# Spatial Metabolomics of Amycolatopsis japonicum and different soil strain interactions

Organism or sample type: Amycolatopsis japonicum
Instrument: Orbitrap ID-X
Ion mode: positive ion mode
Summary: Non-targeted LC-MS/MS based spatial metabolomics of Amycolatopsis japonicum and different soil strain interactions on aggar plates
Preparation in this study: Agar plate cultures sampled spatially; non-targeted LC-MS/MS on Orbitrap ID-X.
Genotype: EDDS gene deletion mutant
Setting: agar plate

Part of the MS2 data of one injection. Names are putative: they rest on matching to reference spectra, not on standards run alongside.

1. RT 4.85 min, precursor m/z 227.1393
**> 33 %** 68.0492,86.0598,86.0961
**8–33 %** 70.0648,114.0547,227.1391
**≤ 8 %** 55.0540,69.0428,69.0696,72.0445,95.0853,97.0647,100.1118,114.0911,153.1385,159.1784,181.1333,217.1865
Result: [M+H]+ of C11H18N2O3. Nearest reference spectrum cyclo(L-Leu-L-4-Hyp), CC(C)CC1NC(=O)C2CC(O)CN2C1=O; the fit is partial, so an isomer is as likely. Class: Organic acids and derivatives > Carboxylic acids and derivatives.
Peak assignments: 68.0492 C4H6N+; 69.0696 C5H9+; 70.0648 C4H8N+; 72.0445 C3H6NO+; 86.0598 C4H8NO+; 86.0961 C5H12N+; 114.0547 C5H8NO2+; 114.0911 C6H12NO+; 153.1385 C9H17N2+ (loss of C2H2O3); 181.1333 C10H17N2O+ (loss of CH2O2); 227.1391 C11H19N2O3+ (precursor)

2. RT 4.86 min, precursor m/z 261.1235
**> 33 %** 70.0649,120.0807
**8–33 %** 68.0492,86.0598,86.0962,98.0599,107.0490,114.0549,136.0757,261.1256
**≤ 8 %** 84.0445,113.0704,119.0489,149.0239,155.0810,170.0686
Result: The ion is C14H17N2O3+. Class: Carboxylic acids and derivatives.
Peak assignments: 68.0492 C4H6N+; 70.0649 C4H8N+; 84.0445 C4H6NO+; 86.0598 C4H8NO+; 86.0962 C5H12N+; 98.0599 C5H8NO+; 107.0490 C7H7O+; 114.0549 C5H8NO2+; 119.0489 C8H7O+; 120.0807 C8H10N+; 136.0757 C8H10NO+; 155.0810 C7H11N2O2+; 261.1256 C14H17N2O3+ (precursor)

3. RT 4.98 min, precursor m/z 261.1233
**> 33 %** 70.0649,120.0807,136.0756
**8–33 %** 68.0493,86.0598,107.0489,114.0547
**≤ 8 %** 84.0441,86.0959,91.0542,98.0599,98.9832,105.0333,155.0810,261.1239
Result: The ion is C14H17N2O3+. Class: Carboxylic acids and derivatives.
Peak assignments: 68.0493 C4H6N+; 70.0649 C4H8N+; 84.0441 C4H6NO+; 86.0598 C4H8NO+; 86.0959 C5H12N+; 91.0542 C7H7+; 98.0599 C5H8NO+; 105.0333 C7H5O+; 107.0489 C7H7O+; 114.0547 C5H8NO2+; 120.0807 C8H10N+; 136.0756 C8H10NO+; 155.0810 C7H11N2O2+; 261.1239 C14H17N2O3+ (precursor)

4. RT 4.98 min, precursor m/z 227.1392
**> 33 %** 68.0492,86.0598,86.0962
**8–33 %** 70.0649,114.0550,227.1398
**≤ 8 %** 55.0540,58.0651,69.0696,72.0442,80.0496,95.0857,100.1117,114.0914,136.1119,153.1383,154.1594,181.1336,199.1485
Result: Formula C11H18N2O3, ion [M+H]+. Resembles cyclo(L-Leu-L-4-Hyp) (CC(C)CC1NC(=O)C2CC(O)CN2C1=O) but not peak for peak; possibly an isomer. Compound class: Organic acids and derivatives / Carboxylic acids and derivatives.
Peak assignments: 68.0492 C4H6N+; 86.0598 C4H8NO+; 86.0962 C5H12N+; 114.0550 C5H8NO2+; 114.0914 C6H12NO+; 136.1119 C9H14N+ (loss of C2H5NO3); 153.1383 C9H17N2+ (loss of C2H2O3); 181.1336 C10H17N2O+ (loss of CH2O2); 227.1398 C11H19N2O3+ (precursor)

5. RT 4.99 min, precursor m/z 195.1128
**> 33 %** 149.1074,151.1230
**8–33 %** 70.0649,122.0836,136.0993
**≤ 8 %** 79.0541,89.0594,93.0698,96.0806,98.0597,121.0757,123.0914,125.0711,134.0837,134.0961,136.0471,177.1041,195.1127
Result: Likely formula C10H14N2O2 ([M+H]+, ion C10H15N2O2+). Class: Diazines.
Peak assignments: 70.0649 C4H8N+; 98.0597 C5H8NO+ (loss of C5H7NO); 121.0757 C7H9N2+ (loss of C3H6O2); 123.0914 C7H11N2+ (loss of C3H4O2); 149.1074 C9H13N2+ (loss of CH2O2); 151.1230 C9H15N2+ (loss of CO2); 195.1127 C10H15N2O2+ (precursor)

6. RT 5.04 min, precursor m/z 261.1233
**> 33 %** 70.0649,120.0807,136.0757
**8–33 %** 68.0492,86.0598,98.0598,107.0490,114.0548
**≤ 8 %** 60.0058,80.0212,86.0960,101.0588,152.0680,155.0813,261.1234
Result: The ion is C14H17N2O3+. Class: Carboxylic acids and derivatives.
Peak assignments: 68.0492 C4H6N+; 70.0649 C4H8N+; 86.0598 C4H8NO+; 86.0960 C5H12N+; 98.0598 C5H8NO+; 107.0490 C7H7O+; 114.0548 C5H8NO2+; 120.0807 C8H10N+; 136.0757 C8H10NO+; 155.0813 C7H11N2O2+; 261.1234 C14H17N2O3+ (precursor)

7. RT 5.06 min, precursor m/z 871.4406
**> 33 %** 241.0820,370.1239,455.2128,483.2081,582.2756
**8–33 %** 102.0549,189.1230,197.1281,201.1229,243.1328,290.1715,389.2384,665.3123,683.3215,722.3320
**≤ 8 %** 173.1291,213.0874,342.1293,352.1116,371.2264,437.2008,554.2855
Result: Unassigned.

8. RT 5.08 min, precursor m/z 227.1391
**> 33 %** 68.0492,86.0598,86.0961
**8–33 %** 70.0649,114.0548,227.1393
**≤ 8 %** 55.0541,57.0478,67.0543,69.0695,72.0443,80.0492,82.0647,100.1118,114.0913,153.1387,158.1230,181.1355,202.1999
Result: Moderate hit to cyclo(L-Leu-L-4-Hyp), CC(C)CC1NC(=O)C2CC(O)CN2C1=O; C11H18N2O3 as [M+H]+. The formula is firmer than the structure. Belongs to Organic acids and derivatives / Carboxylic acids and derivatives.
Peak assignments: 67.0543 C5H7+; 68.0492 C4H6N+; 69.0695 C5H9+; 70.0649 C4H8N+; 72.0443 C3H6NO+; 80.0492 C5H6N+; 82.0647 C5H8N+; 86.0598 C4H8NO+; 86.0961 C5H12N+; 114.0548 C5H8NO2+; 114.0913 C6H12NO+; 153.1387 C9H17N2+ (loss of C2H2O3); 227.1393 C11H19N2O3+ (precursor)
